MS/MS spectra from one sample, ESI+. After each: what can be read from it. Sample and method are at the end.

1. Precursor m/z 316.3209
57.0705	91 C4H9+
70.0657	80
71.0861	61 C5H11+
79.0773	11
85.1018	29 C6H13+
88.0762	161
102.0919	20
106.0865	220
220.1812	17
298.3101	54 C19H40NO+ (loss of H2O)
316.3206	1000 C19H42NO2+ (precursor)
Result: The ion is C19H42NO2+. tR 5.6 min.

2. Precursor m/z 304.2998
58.0657	233 C3H8N+
80.0497	109 C5H6N+
91.0546	586 C7H7+
212.2367	211 C14H30N+ (loss of C7H8)
224.8929	58
246.1854	24
282.2853	26
304.2996	1000 C21H38N+ (precursor)
Result: [M]+ of C21H38N: Benzododecinium, CCCCCCCCCCCC[N+](C)(C)Cc1ccccc1, or an isomer much like it. Likely class: Benzene and substituted derivatives. tR 5.7 min.
Ranked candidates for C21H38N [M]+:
- 95% Benzododecinium, CCCCCCCCCCCC[N+](C)(C)Cc1ccccc1
- 5% not listed

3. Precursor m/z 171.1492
55.0549	133 C4H7+ (loss of C5H12N2O)
72.0449	924 C3H6NO+ (loss of C6H13N)
83.0859	252 C6H11+ (loss of C3H8N2O)
86.0968	33
89.0713	1000 C3H9N2O+ (loss of C6H10)
100.1123	36
171.1490	831 C9H19N2O+ (precursor)
Result: Ion C9H19N2O+, likely [M+H]+ of C9H18N2O; structure open. tR 5.7 min.
Ranked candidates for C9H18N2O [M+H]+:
- 28% 3-Cyclohexyl-1,1-dimethylurea, CN(C)C(=O)NC1CCCCC1
- 72% not listed

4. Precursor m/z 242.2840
57.0705	377 C4H9+ (loss of C12H27N)
63.0917	48
71.0861	225 C5H11+ (loss of C11H25N)
85.1017	107 C6H13+ (loss of C10H23N)
130.0647	59
142.0001	48
242.2838	1000 C16H36N+ (precursor)
Result: The ion is C16H36N+. Likely class: Organonitrogen compounds. tR 5.7 min.

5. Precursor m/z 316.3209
57.0705	128 C4H9+
70.0657	93
70.9606	10
71.0861	92 C5H11+
85.1014	40 C6H13+
88.0761	196
102.0917	10
106.0865	309
202.0992	10
219.2636	38
298.3099	30 C19H40NO+ (loss of H2O)
316.3208	1000 C19H42NO2+ (precursor)
Result: The ion is C19H42NO2+. tR 5.7 min.

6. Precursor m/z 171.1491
55.0548	90 C4H7+ (loss of C5H12N2O)
72.0450	976 C3H6NO+ (loss of C6H13N)
83.0860	259 C6H11+ (loss of C3H8N2O)
89.0714	1000 C3H9N2O+ (loss of C6H10)
100.1124	48 C6H14N+ (loss of C3H5NO)
171.1490	907 C9H19N2O+ (precursor)
Result: Ion C9H19N2O+, likely [M+H]+ of C9H18N2O; structure open. tR 5.8 min.
Ranked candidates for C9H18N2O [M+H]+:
- 28% 3-Cyclohexyl-1,1-dimethylurea, CN(C)C(=O)NC1CCCCC1
- 72% not listed

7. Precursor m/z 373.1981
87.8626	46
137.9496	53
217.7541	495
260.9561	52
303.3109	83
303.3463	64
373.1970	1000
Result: Unknown. tR 5.8 min.

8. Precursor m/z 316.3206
57.0705	140 C4H9+
70.0657	103
71.0860	114 C5H11+
85.1014	56 C6H13+
88.0762	258
100.0485	17
102.0915	20
106.0865	343
184.2334	19
298.3089	36
316.3210	1000 C19H42NO2+ (precursor)
Result: The ion is C19H42NO2+. tR 5.8 min.

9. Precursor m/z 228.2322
55.0547	12 C4H7+ (loss of C10H23NO)
57.0706	96 C4H9+ (loss of C10H21NO)
67.0548	7 C5H7+ (loss of C9H23NO)
69.0704	18 C5H9+ (loss of C9H21NO)
71.0496	10 C4H7O+ (loss of C10H23N)
71.0861	49 C5H11+ (loss of C9H19NO)
74.0607	41 C3H8NO+ (loss of C11H22)
83.0858	11 C6H11+ (loss of C8H19NO)
85.1016	19 C6H13+ (loss of C8H17NO)
86.0609	6
88.0762	172 C4H10NO+ (loss of C10H20)
90.9769	8
95.0860	11 C7H11+ (loss of C7H19NO)
100.0760	6
102.0916	102 C5H12NO+ (loss of C9H18)
116.1071	35 C6H14NO+ (loss of C8H16)
122.0684	9
130.1224	10 C7H16NO+ (loss of C7H14)
144.1379	7 C8H18NO+ (loss of C6H12)
218.8455	33
218.8713	10
228.2320	1000 C14H30NO+ (precursor)
Result: [M+H]+ of C14H29NO: Tetradecanamide, CCCCCCCCCCCCCC(N)=O, or an isomer much like it. Likely class: Fatty Acyls. tR 5.9 min.
Ranked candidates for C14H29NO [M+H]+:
- 92% Tetradecanamide, CCCCCCCCCCCCCC(N)=O
- 8% not listed

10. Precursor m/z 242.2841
57.0706	848 C4H9+ (loss of C12H27N)
71.0861	698 C5H11+ (loss of C11H25N)
83.0861	47 C6H11+ (loss of C10H25N)
85.1017	337 C6H13+ (loss of C10H23N)
118.0653	44
219.2122	374
237.0053	53
242.2841	1000 C16H36N+ (precursor)
Result: The ion is C16H36N+. Likely class: Organonitrogen compounds. tR 5.9 min.

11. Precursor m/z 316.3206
57.0704	108 C4H9+
70.0657	96 C4H8N+
71.0860	80 C5H11+
85.1015	42 C6H13+
88.0761	191 C4H10NO+
106.0865	303 C4H12NO2+
217.8008	137
217.8283	148
303.3251	53
316.3210	1000 C19H42NO2+ (precursor)
Result: The ion is C19H42NO2+. tR 5.9 min.
Ranked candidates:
- 30% FA 19:0, CCCCCCCCCCCCCCCCCCC(=O)O as [M+NH4]+
- 11% Methyl stearate, CCCCCCCCCCCCCCCCCC(=O)OC as [M+NH4]+
- 7% 2-[2-hydroxyethyl(pentadecyl)amino]ethanol, CCCCCCCCCCCCCCCN(CCO)CCO as [M+H]+
- 52% not listed

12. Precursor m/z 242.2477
57.0705	216 C4H9+ (loss of C11H23NO)
69.0703	25 C5H9+ (loss of C10H23NO)
71.0861	87 C5H11+ (loss of C10H21NO)
74.0605	39 C3H8NO+ (loss of C12H24)
85.0519	15
85.1013	48 C6H13+ (loss of C9H19NO)
87.9608	14
88.0762	158 C4H10NO+ (loss of C11H22)
102.0917	82 C5H12NO+ (loss of C10H20)
104.0350	16
116.1068	30 C6H14NO+ (loss of C9H18)
144.9779	15
171.8960	15
219.1145	28
219.1400	111
242.2475	1000 C15H32NO+ (precursor)
Result: Ion C15H32NO+, likely [M+H]+ of C15H31NO; structure open. tR 6.0 min.
Ranked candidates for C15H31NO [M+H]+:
- 21% Pentadecanamide, CCCCCCCCCCCCCCC(N)=O
- 6% N-tridecylacetamide, CCCCCCCCCCCCCNC(C)=O
- 73% not listed

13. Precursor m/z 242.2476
57.0705	337 C4H9+ (loss of C11H23NO)
60.0451	14 C2H6NO+ (loss of C13H26)
69.0704	12
71.0861	208 C5H11+ (loss of C10H21NO)
85.1016	124 C6H13+ (loss of C9H19NO)
218.0204	60
218.0474	56
242.2476	1000 C15H32NO+ (precursor)
Result: The ion is C15H32NO+. tR 6.1 min.

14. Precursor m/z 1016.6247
112.9552	38
224.9094	25
224.9299	30
231.9248	21
243.2142	17
292.3278	17
320.2304	122 C16H31N3NaO2+
343.7244	19
365.2530	39
366.2386	27
375.2766	28
390.2821	20 C16H36N7O4+
391.2677	227 C19H36N4NaO3+
444.8118	19
463.2536	48
481.2603	92
544.3724	28
594.3433	83
643.4409	61
689.4502	20
693.4129	71
714.4753	89
786.4618	61
790.4608	20 C40H64N5O11+
804.4771	51
917.5556	69 C45H78N6NaO12+ (loss of C5H9NO)
1016.6233	1000 C50H87N7NaO13+ (precursor)
Result: Ion C50H87N7NaO13+, likely [M+Na]+ of C50H87N7O13; structure open. Likely class: Peptidomimetics. tR 6.1 min.
Ranked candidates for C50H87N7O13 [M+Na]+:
- 43% CC(C)CCCCCCCC1CC(=O)NC(CCC(=O)O)C(=O)NC(CC(C)C)C(=O)NC(CC(C)C)C(=O)NC(C(C)C)C(=O)NC(CC(=O)O)C(=O)NC(CC(C)C)C(=O)NC(C(C)C)C(=O)O1
- 6% CCC(C)CCCCCCC1CC(=O)NC(CCC(=O)O)C(=O)NC(CC(C)C)C(=O)NC(CC(C)C)C(=O)NC(C(C)C)C(=O)NC(CC(=O)O)C(=O)NC(CC(C)C)C(=O)NC(C(C)C)C(=O)O1
- 51% not listed

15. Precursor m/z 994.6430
72.0814	234 C4H10N+
84.0448	233 C4H6NO+
86.0969	1000 C5H12N+
102.0552	108 C4H8NO2+
130.0502	56 C5H8NO3+
154.1597	73 C10H20N+
160.2027	49
185.1644	98 C10H21N2O+
199.1803	211 C11H23N2O+
201.1234	210 C9H17N2O3+
213.1615	72
220.2294	292
227.1745	215
229.1189	98
283.1632	53
296.2255	54
303.3273	50
324.2160	115 C16H28N4O3+•
328.1847	109
342.2269	155
346.1935	52 C10H28N5O8+
411.2714	47
437.2984	68
441.2710	94 C21H37N4O6+
455.3072	73
671.4338	63
Result: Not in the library, but it fragments like Surfactin A (CC(C)CCCCCCCC1CC(=O)NC(CCC(=O)O)C(=O)NC(CC(C)C)C(=O)NC(CC(C)C)C(=O)NC(C(C)C)C(=O)NC(CC(=O)O)C(=O)NC(CC(C)C)C(=O)NC(CC(C)C)C(=O)O1) offset by -14.0157 = -CH2. So [M+H]+ of C50H87N7O13. The link is tentative. tR 6.1 min.

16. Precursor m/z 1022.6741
84.0449	139 C4H6NO+
86.0969	1000 C5H12N+
102.0551	117 C4H8NO2+
130.0495	44 C5H8NO3+
154.1590	66 C10H20N+
170.1170	48 C9H16NO2+
183.1122	60 C9H15N2O2+
199.1801	210 C11H23N2O+
201.1233	141 C9H17N2O3+
212.1998	44
227.1751	199 C12H23N2O2+
229.1181	96 C10H17N2O4+
245.1851	38
267.2422	42
283.2021	33
324.2188	120 C19H26N5+
342.1997	100
342.2314	61
409.2802	38
437.2953	50 C31H37N2+
455.2971	119
568.3846	57
699.4586	41 C40H63N2O8+
Result: Ion C52H92N7O13+, likely [M+H]+ of C52H91N7O13; structure open. Likely class: Peptidomimetics. tR 6.2 min.

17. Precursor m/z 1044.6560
116.0690	44
116.0793	9
156.0269	10
164.0684	9
221.1628	7
261.1495	9
267.1679	24 C12H24N2NaO3+
320.2306	127 C16H31N3NaO2+
347.2421	12
348.2259	11 C17H31N3NaO3+
360.2141	28
365.2520	47 C17H34N4NaO3+
366.2368	24
368.1783	15
375.2726	26
377.2531	6
391.2675	193
445.3059	12
463.2518	64
472.3153	6
481.2626	125
558.3886	28
594.3467	86
604.3946	14
657.4546	90
684.4708	11
702.4818	22
703.4654	14
707.4305	86
712.4964	10
728.4929	110
800.4769	84
818.4885	74
931.5724	75 C46H80N6NaO12+ (loss of C6H11NO)
972.6650	18
1044.6558	1000 C52H91N7NaO13+ (precursor)
Result: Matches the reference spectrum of Surfactin B. Formula C52H91N7O13, ion [M+Na]+, structure CC(C)CCCCCCCCC1CC(=O)NC(CCC(=O)O)C(=O)NC(CC(C)C)C(=O)NC(CC(C)C)C(=O)NC(C(C)C)C(=O)NC(CC(=O)O)C(=O)NC(CC(C)C)C(=O)NC(CC(C)C)C(=O)O1. Chain, branch and double-bond positions are not determined. Belongs to Peptidomimetics. tR 6.3 min.

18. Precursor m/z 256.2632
57.0705	269 C4H9+ (loss of C12H25NO)
58.0743	26
60.0451	28 C2H6NO+ (loss of C14H28)
62.9825	30
69.0706	25 C5H9+ (loss of C11H25NO)
71.0861	176 C5H11+ (loss of C11H23NO)
80.9481	30
85.1014	110 C6H13+ (loss of C10H21NO)
129.9873	38
151.9810	31
218.9208	27
256.2634	1000 C16H34NO+ (precursor)
Result: Ion C16H34NO+, likely [M+H]+ of C16H33NO; structure open. tR 6.3 min.

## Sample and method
Organism or sample type: Bacillus subtilis
Acquired on: Q Exactive HF
Preparation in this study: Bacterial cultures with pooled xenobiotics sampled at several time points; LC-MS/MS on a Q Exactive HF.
Method: Q Exactive HF
Time: time point 3
Data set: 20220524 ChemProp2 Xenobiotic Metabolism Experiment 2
